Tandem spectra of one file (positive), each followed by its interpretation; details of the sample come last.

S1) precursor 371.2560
>50%: 197.1301, 353.2447 [C24H33O2+ (loss of H2O)] | 15-50%: 143.0829, 145.0994, 155.0840 [C12H11+], 159.1152 [C12H15+], 169.0994, 183.1145, 199.1475 [C15H19+], 211.1462 [C16H19+], 311.1982 [C21H27O2+ (loss of C3H8O)], 335.2338 [C24H31O+ (loss of 2 H2O)], 354.2466, 371.2546 [precursor]
-> Ion C24H35O3+, likely [M+H-2H2O]+ of C24H38O5; structure open. Class: Steroids and steroid derivatives. Elutes at 5.8 min.
Candidates for C24H38O5 [M+H-2H2O]+, with the chance of each: CC(CCC(=O)O)C1CCC2C3C(=CC(O)C12C)C1(C)CCC(O)CC1CC3O, p=0.18; something else, p=0.82

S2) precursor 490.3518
>50%: 430.3310 [C27H44NO3+ (loss of C2H4O2)], 490.3513 [precursor] | 15-50%: 255.2105 [C19H27+], 273.2206 [C19H29O+], 383.2936 [C26H39O2+], 412.3197 [C27H42NO2+ (loss of C2H6O3)], 431.3339, 472.3403 [C29H46NO4+ (loss of H2O)] | 4-15%: 147.1166 [C11H15+], 159.1161 [C12H15+], 165.0906 [C10H13O2+], 274.2245, 413.3223, 473.3410
-> Ion C29H48NO5+, likely [M+H]+ of C29H47NO5; structure open. Class: Steroids and steroid derivatives. Elutes at 6.8 min.
Candidates for C29H47NO5 [M+H]+, with the chance of each: CC(=O)OC1CC(CO)CNC12OC1CC3C4CCC5CC(O)CCC5(C)C4CCC3(C)C1C2C (in silico), p=0.15; CC(=O)OC1CCC2(C)C(CCC3C2CCC2(C)C3CC3OC4(NCC(CO)CC4O)C(C)C32)C1 (in silico), p=0.03; something else, p=0.82

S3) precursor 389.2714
>50%: 335.2385 [C24H31O+ (loss of 3 H2O)], 353.2489 [C24H33O2+ (loss of 2 H2O)], 371.2593 [C24H35O3+ (loss of H2O)] | 15-50%: 133.1017 [C10H13+], 145.1021 [C11H13+], 157.1019 [C12H13+], 159.1174 [C12H15+], 199.1487 [C15H19+], 211.1493 [C16H19+], 227.1439 [C16H19O+], 229.1601, 245.1546 [C16H21O2+], 354.2520, 355.2628
-> Ion formula C24H37O4+; adduct and structure open. Class: Steroids and steroid derivatives. Elutes at 6.1 min.

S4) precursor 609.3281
>50%: 359.1587 [C19H23N2O5+], 466.2336 | 15-50%: 343.1648 [C19H23N2O4+], 344.1709 [C16H26NO7+], 358.1507 [C19H22N2O5+•], 360.1624, 467.2376 [C26H33N3O5+•], 468.2468 [C26H34N3O5+], 482.2255 [C26H32N3O6+], 591.3152 [C33H43N4O6+ (loss of H2O)] | 4-15%: 464.2176, 465.2218, 589.3007, 592.3212
-> Ion C33H45N4O7+, likely [M+H]+ of C33H44N4O7; structure open. Elutes at 5.0 min.

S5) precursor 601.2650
>50%: 299.1385 [C17H19N2O3+] | 15-50%: 300.1430 | 4-15%: 180.1014 [C10H14NO2+], 285.1224 [C16H17N2O3+], 301.1188 [C16H17N2O4+], 301.1533 [C17H21N2O3+], 303.1342 [C16H19N2O4+], 304.1359
-> Ion formula C33H37N4O7+; adduct and structure open. Class: Tetrapyrroles and derivatives. Elutes at 7.0 min.

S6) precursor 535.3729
>50%: 517.3627 [C30H49N2O5+ (loss of H2O)], 535.3729 [precursor] | 15-50%: 130.0859 [C6H12NO2+], 147.1126 [C6H15N2O2+], 180.1019 [C10H14NO2+], 518.3671 | 4-15%: 129.1030 [C6H13N2O+], 209.1295 [C11H17N2O2+], 227.1408 [C16H19O+], 248.0726, 335.2358, 410.1410, 481.3394 [C30H45N2O3+ (loss of 3 H2O)], 499.3483 [C30H47N2O4+ (loss of 2 H2O)]
-> Ion formula C30H51N2O6+; adduct and structure open. Class: Steroids and steroid derivatives. Elutes at 5.2 min.

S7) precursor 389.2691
>50%: 335.2366 [C24H31O+ (loss of 3 H2O)], 353.2468 [C24H33O2+ (loss of 2 H2O)] | 15-50%: 133.1013 [C10H13+], 145.1009 [C11H13+], 147.1166 [C11H15+], 157.1005 [C12H13+], 183.1162 [C14H15+], 197.1318 [C15H17+], 199.1476 [C15H19+], 209.1325 [C16H17+], 225.1628 [C17H21+], 227.1425 [C16H19O+], 317.2257 [C24H29+ (loss of H8O4)], 336.2402
-> Ion formula C24H37O4+; adduct and structure open. Class: Steroids and steroid derivatives. Elutes at 6.6 min.

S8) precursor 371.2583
>50%: 145.1003 [C11H13+], 157.1004 [C12H13+], 169.1011 [C13H13+], 197.1316 [C15H17+], 335.2367 [C24H31O+ (loss of 2 H2O)], 353.2453 [C24H33O2+ (loss of H2O)] | 15-50%: 133.1010 [C10H13+], 147.1150, 159.1162 [C12H15+], 183.1166 [C14H15+], 185.1311 [C14H17+], 211.1472 [C16H19+], 225.1649 [C17H21+], 227.1415 [C16H19O+]
-> Ion formula C24H35O3+; adduct and structure open. Class: Steroids and steroid derivatives. Possibly formed in the source. Elutes at 6.6 min.

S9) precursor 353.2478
>50%: 143.0853 [C11H11+], 145.1010 [C11H13+], 157.1009 [C12H13+], 169.1005 [C13H13+], 183.1161 [C14H15+], 185.1319 [C14H17+], 209.1323 [C16H17+], 227.1419 [C16H19O+], 235.1478 [C18H19+], 245.1532 [C16H21O2+], 253.1581 [C18H21O+], 271.1689 [C18H23O2+ (loss of C6H10)], 297.1844 [C20H25O2+ (loss of C4H8)] | 15-50%: 225.1631 [C17H21+]
-> Ion formula C24H33O2+; adduct and structure open. Class: Steroids and steroid derivatives. Possibly formed in the source. Elutes at 6.6 min.

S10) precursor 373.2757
>50%: 135.1168 [C10H15+], 145.1034, 147.1152, 247.1701 [C16H23O2+], 261.1837 [C17H25O2+], 355.2636 [C24H35O2+ (loss of H2O)] | 15-50%: 107.0877, 121.1008 [C9H13+], 133.1007 [C10H13+], 159.1162 [C12H15+], 211.1478 [C16H19+], 213.1625 [C16H21+], 231.1721 [C16H23O+], 373.2728 [precursor]
-> Tentative composition C24H37O3+. Class: Steroids and steroid derivatives. Elutes at 6.3 min.

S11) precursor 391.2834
>50%: 161.1314 [C12H17+], 355.2631 [C24H35O2+ (loss of 2 H2O)] | 15-50%: 105.0691 [C8H9+], 119.0846 [C9H11+], 133.1008 [C10H13+], 135.1166 [C10H15+], 145.1006 [C11H13+], 147.1170 [C11H15+], 159.1157 [C12H15+], 173.1325 [C13H17+], 199.1476 [C15H19+], 207.1371 [C13H19O2+], 337.2497 [C24H33O+ (loss of 3 H2O)], 356.2655
-> Ion C24H39O4+, likely [M+H]+ of C24H38O4; structure open. Class: Steroids and steroid derivatives. Elutes at 6.5 min.
Candidates, with the chance of each: CC(CCC(=O)O)C1CCC2C3CC(=O)C4CC(O)CCC4(C)C3CCC12C as [M+H]+, p=0.16; 3beta,7beta-Dihydroxychol-5-en-24-oic Acid, CC(CCC(=O)O)C1CCC2C3C(O)C=C4CC(O)CCC4(C)C3CCC12C as [M+H]+, p=0.06; Muricholic acid, CC(CCC(=O)O)C1CCC2C3C(O)C(O)C4CC(O)CCC4(C)C3CCC12C as [M+H-H2O]+, p=0.04; 12alpha-hydroxy-3-oxo-5beta-cholan-24-oate, CC(CCC(=O)O)C1CCC2C3CCC4CC(=O)CCC4(C)C3CC(O)C12C as [M+H]+, p=0.04; something else, p=0.70

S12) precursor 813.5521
>50%: 353.2482 [C24H33O2+] | 15-50%: 335.2369 [C24H31O+], 354.2505, 371.2580 [C24H35O3+], 389.2686 [C24H37O4+] | 4-15%: 245.1535 [C16H21O2+], 271.1693 [C18H23O2+], 317.2256 [C24H29+], 336.2397, 355.2591, 372.2608, 390.2714
-> Ion formula C48H77O10+; adduct and structure open. Class: Steroids and steroid derivatives. Elutes at 6.6 min.

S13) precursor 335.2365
>50%: 209.1323 [C16H17+], 227.1423 [C16H19O+] | 15-50%: 183.1175 [C14H15+], 210.1362 | 4-15%: 157.1023, 169.0998 [C13H13+], 171.1169 [C13H15+], 194.1107, 199.1488 [C15H19+], 228.1463, 251.1768 [C19H23+ (loss of C5H8O)], 263.1809 [C20H23+ (loss of C4H8O)], 291.2086 [C22H27+ (loss of C2H4O)], 317.2238 [C24H29+ (loss of H2O)]
-> Ion formula C24H31O+; adduct and structure open. Elutes at 6.6 min.

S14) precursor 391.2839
>50%: 355.2632 [C24H35O2+ (loss of 2 H2O)] | 15-50%: 145.1008 [C11H13+], 147.1167 [C11H15+], 213.1635 [C16H21+], 337.2521 [C24H33O+ (loss of 3 H2O)], 356.2662 | 4-15%: 119.0852 [C9H11+], 133.1008 [C10H13+], 159.1166 [C12H15+], 161.1320 [C12H17+], 173.1319 [C13H17+], 199.1478 [C15H19+], 207.1372 [C13H19O2+], 319.2417 [C24H31+ (loss of H8O4)]
-> Putatively cholic acid (C24H40O5, [M+H-H2O]+): C1CC2(C)C(CC1O)CC(O)C1C2CC(O)C2(C)C(C(C)CCC(=O)O)CCC12. Compound class: Lipids and lipid-like molecules > Steroids and steroid derivatives. Elutes at 6.0 min.

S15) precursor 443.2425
>50%: 95.0487 [C6H7O+], 133.0990, 145.0633 [C10H9O+], 157.1000 [C12H13+], 169.1019 [C13H13+], 171.0789 [C12H11O+], 185.0950 [C13H13O+], 211.1120 [C15H15O+], 213.1254 [C15H17O+], 225.1262 [C16H17O+], 229.0866 [C14H13O3+], 237.1281 [C17H17O+], 389.2115 [C26H29O3+ (loss of 3 H2O)], 407.2218 [C26H31O4+ (loss of 2 H2O)]
-> Ion formula C26H35O6+; adduct and structure open. Elutes at 6.9 min.
Candidates for C26H34O6 [M+H]+, with the chance of each: CC12C(=O)CC3C(C)(C1=CCC2c1ccoc1)C(O)C1OCC2(C)C(O)CC(O)C3(C)C12, p=0.18; CC12CCC3C(C)(C(=O)CC4C(C)(C)C(O)CC(O)C34C)C1=CC(=O)OC2c1ccoc1 (in silico), p=0.03; something else, p=0.79

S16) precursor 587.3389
>50%: 183.1128 [C9H15N2O2+], 201.1230 [C9H17N2O3+], 339.1656, 357.1756 [C15H25N4O6+] | 15-50%: 101.0711 [C4H9N2O+], 197.1269, 211.1089 [C10H15N2O3+], 214.1551 [C10H20N3O2+], 228.1338 [C10H18N3O3+], 229.1196, 242.1492 [C11H20N3O3+], 340.1685, 341.2162, 359.2289 [C16H31N4O5+]
-> Ion C26H47N6O9+, likely [M+H]+ of C26H46N6O9; structure open. Class: Carboxylic acids and derivatives. Elutes at 3.7 min.

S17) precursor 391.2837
>50%: 355.2629 [C24H35O2+ (loss of 2 H2O)] | 15-50%: 107.0854 [C8H11+], 119.0855 [C9H11+], 145.1009 [C11H13+], 147.1154 [C11H15+], 159.1162 [C12H15+], 173.1325 [C13H17+], 199.1475 [C15H19+], 213.1636 [C16H21+], 227.1798 [C17H23+], 247.1682 [C16H23O2+], 261.1835 [C17H25O2+], 337.2521 [C24H33O+ (loss of 3 H2O)], 356.2668
-> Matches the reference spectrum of cholic acid. Formula C24H40O5, ion [M+H-H2O]+, structure CC(CCC(=O)O)C1CCC2C3C(O)CC4CC(O)CCC4(C)C3CC(O)C12C. The isomer Muricholic acid (CC(CCC(=O)O)C1CCC2C3C(O)C(O)C4CC(O)CCC4(C)C3CCC12C) fits about as well. Elutes at 5.6 min.

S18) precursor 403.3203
>50%: 385.3096 [C26H41O2+ (loss of H2O)] | 15-50%: 133.1012 [C10H13+], 145.1018 [C11H13+], 159.1173 [C12H15+], 161.1330 [C12H17+], 171.1158 [C13H15+], 173.1319 [C13H17+], 199.1471 [C15H19+], 213.1627 [C16H21+], 215.1777 [C16H23+], 227.1781 [C17H23+], 239.1787, 253.1934, 255.2095 [C19H27+]
-> Ion C26H43O3+, likely [M+H-2H2O]+ of C26H46O5; structure open. Elutes at 6.9 min.
Candidates for C26H46O5 [M+H-2H2O]+, with the chance of each: CC(CCC(O)CCO)C1CCC2C3C(O)CC4CC(O)CCC4(C)C3CC(O)C12C, p=0.09; CC(O)C(O)CCC(C)C1CCC2C3C(O)CC4CC(O)CCC4(C)C3CC(O)C12C, p=0.06; something else, p=0.85

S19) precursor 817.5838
>50%: 355.2638 [C24H35O2+] | 15-50%: 356.2665, 373.2739 [C24H37O3+] | 4-15%: 337.2515 [C24H33O+], 374.2769
-> Ion formula C48H81O10+; adduct and structure open. Class: Steroids and steroid derivatives. Elutes at 6.1 min.
Candidates for C24H40O5 [2M+H]+, with the chance of each: cholic acid, CC(CCC(=O)O)C1CCC2C3C(O)CC4CC(O)CCC4(C)C3CC(O)C12C, p=0.30; something else, p=0.70

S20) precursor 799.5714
>50%: 355.2626 [C24H35O2+], 373.2734 [C24H37O3+] | 15-50%: 356.2650, 374.2755 | 4-15%: 337.2503 [C24H33O+]
-> Ion formula C48H79O9+; adduct and structure open. This ion alone may not settle the call. Elutes at 6.1 min.

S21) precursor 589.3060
>50%: 343.1671, 344.1714 [C19H24N2O4+•], 464.2197, 465.2271 [C28H33O6+] | 15-50%: 462.2050 [C31H28NO3+], 466.2376 [C31H32NO3+], 589.3013 [precursor] | 4-15%: 180.1031, 299.1425 [C22H19O+], 301.1550 [C17H21N2O3+], 346.1923 [C22H24N3O+], 348.2104 [C15H30N3O6+], 421.2372, 463.2137
-> Ion C33H41N4O6+, likely [M+H]+ of C33H40N4O6; structure open. Class: Tetrapyrroles and derivatives. Elutes at 6.3 min.
Candidates for C33H40N4O6 [M+H]+, with the chance of each: C=CC1=C(C)C(CC2=NC(=Cc3[nH]c(CC4NC(=O)C(C)=C4CC)c(C)c3CCC(=O)O)C(CCC(=O)O)=C2C)NC1=O, p=0.48; something else, p=0.52

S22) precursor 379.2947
>50%: 344.2570 [C22H34NO2+ (loss of H2O + NH3)], 361.2846 [C22H37N2O2+ (loss of H2O)] | 15-50%: 129.0695 [C10H9+], 147.0793 [C10H11O+], 151.0748 [C9H11O2+], 161.0954 [C11H13O+], 163.0747 [C10H11O2+], 175.0744 [C11H11O2+], 175.1103 [C12H15O+], 189.0896 [C12H13O2+], 245.1887 [C17H25O+], 255.1736, 273.1842, 290.2095 [C18H28NO2+ (loss of C4H11NO)]
-> Tentative composition C22H39N2O3+. Elutes at 6.4 min.

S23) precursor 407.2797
>50%: 243.1377, 307.2418 [C23H31+], 353.2478 [C24H33O2+ (loss of 3 H2O)] | 15-50%: 145.1011 [C11H13+], 147.1165 [C11H15+], 159.1170 [C12H15+], 197.1323 [C15H17+], 199.1476 [C15H19+], 211.1476 [C16H19+], 213.1635 [C16H21+], 225.1631, 335.2366 [C24H31O+ (loss of H8O4)], 354.2500, 371.2572 [C24H35O3+ (loss of 2 H2O)]
-> Level 2: 3-alpha-7-beta-12-keto | C24H38O5 | [M+H]+ | CC(CCC(=O)O)C1CCC2C3C(O)CC4CC(O)CCC4(C)C3CC(=O)C12C. Belongs to Steroids and steroid derivatives. Elutes at 6.6 min.

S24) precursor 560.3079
>50%: 215.1393 [C10H19N2O3+], 312.1921 [C15H26N3O4+] | 15-50%: 313.1943 | 4-15%: 120.0808 [C8H10N+], 176.1066 [C11H14NO+], 216.1414
-> Ion C28H42N5O7+, likely [M+H]+ of C28H41N5O7; structure open. Class: Polypeptides. Elutes at 3.8 min.
Candidates for C28H41N5O7 [M+H]+, with the chance of each: CC(C)C(NC(=O)C1CCCN1C(=O)C1CCCN1C(=O)C(NC(=O)C(N)Cc1ccccc1)C(C)O)C(=O)O (in silico), p=0.22; something else, p=0.78

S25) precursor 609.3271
>50%: 359.1598 [C19H23N2O5+], 466.2324 [C26H32N3O5+] | 15-50%: 358.1514, 360.1624, 467.2368 [C26H33N3O5+•], 468.2457 [C26H34N3O5+] | 4-15%: 331.1627, 343.1644 [C19H23N2O4+], 344.1708 [C16H26NO7+], 464.2176, 465.2238 [C28H33O6+], 482.2267 [C26H32N3O6+], 483.2329 [C28H35O7+], 591.3175 [C33H43N4O6+ (loss of H2O)]
-> Ion C33H45N4O7+, likely [M+H]+ of C33H44N4O7; structure open. Class: Tetrapyrroles and derivatives. Elutes at 5.0 min.

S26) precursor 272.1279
>50%: 135.0434 [C8H7O2+], 201.0543 [C12H9O3+ from *C(=O)C=CC=Cc1ccc2c(c1)OCO2] | 15-50%: 115.0544 [C9H7+], 143.0485 [C10H7O+], 171.0432 [C11H7O2+] | 4-15%: 136.0469, 137.0824, 144.0518, 159.0424, 173.0596 [C11H9O2+ from *C=CC=Cc1ccc2c(c1)OCO2], 202.0590, 272.1270 [precursor]
-> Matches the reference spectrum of Piperyline. Formula C16H17NO3, ion [M+H]+, structure O=C(C=CC=Cc1ccc2c(c1)OCO2)N1CCCC1. Isomers are not excluded. Elutes at 6.8 min.

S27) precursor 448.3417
>50%: 430.3318 [C27H44NO3+ (loss of H2O)] | 15-50%: 431.3332 | 4-15%: 128.0704 [C6H10NO2+], 273.2225 [C19H29O+]
-> Ion formula C27H46NO4+; adduct and structure open. Elutes at 5.3 min.

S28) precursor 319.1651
>50%: 148.0757 [C9H10NO+], 166.0859 [C9H12NO2+], 194.0810 [C10H12NO3+] | 15-50%: 134.0602 [C8H8NO+], 176.0704 [C10H10NO2+] | 4-15%: 106.0654 [C7H8N+], 124.0758 [C7H10NO+], 132.0803 [C9H10N+], 135.0678, 136.0757 [C8H10NO+], 149.0804, 167.0885, 258.1112 [C15H16NO3+ (loss of C2H7NO)]
-> Ion formula C17H23N2O4+; adduct and structure open. Elutes at 4.8 min.

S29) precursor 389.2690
>50%: 335.2354 [C24H31O+ (loss of 3 H2O)], 353.2467 [C24H33O2+ (loss of 2 H2O)] | 15-50%: 133.1007 [C10H13+], 145.1013 [C11H13+], 159.1165 [C12H15+], 183.1167 [C14H15+], 197.1320 [C15H17+], 209.1317 [C16H17+], 227.1425 [C16H19O+], 235.1483, 243.1383 [C16H19O2+], 245.1530 [C16H21O2+], 317.2246 [C24H29+ (loss of H8O4)], 354.2484
-> Ion formula C24H37O4+; adduct and structure open. Class: Steroids and steroid derivatives. Elutes at 6.7 min.

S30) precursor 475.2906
>50%: 229.1541 [C11H21N2O3+] | 15-50%: 120.0800 [C8H10N+], 219.1479 [C13H19N2O+] | 4-15%: 180.1009 [C10H14NO2+], 217.1339 [C13H17N2O+], 230.1580, 247.1425 [C14H19N2O2+], 307.1261 [C15H19N2O5+]
-> Ion C25H39N4O5+, likely [M+H]+ of C25H38N4O5; structure open. Elutes at 4.5 min.
Candidates for C25H38N4O5 [M+H]+, with the chance of each: CCC(C)C(NC(=O)C1CCCN1C(=O)C(Cc1ccccc1)NC(=O)C(N)C(C)C)C(=O)O (in silico), p=0.12; CC(C)CC(NC(=O)C1CCCN1C(=O)C(Cc1ccccc1)NC(=O)C(N)C(C)C)C(=O)O (in silico), p=0.05; something else, p=0.83

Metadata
Listed for the study as a whole: Homo sapiens, Rattus norvegicus
Instrument: maXis
Preparation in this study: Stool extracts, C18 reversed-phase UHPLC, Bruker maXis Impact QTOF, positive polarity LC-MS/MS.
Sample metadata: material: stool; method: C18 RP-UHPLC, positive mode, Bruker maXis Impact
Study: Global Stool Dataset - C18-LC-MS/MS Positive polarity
Keywords: Stool
Accession: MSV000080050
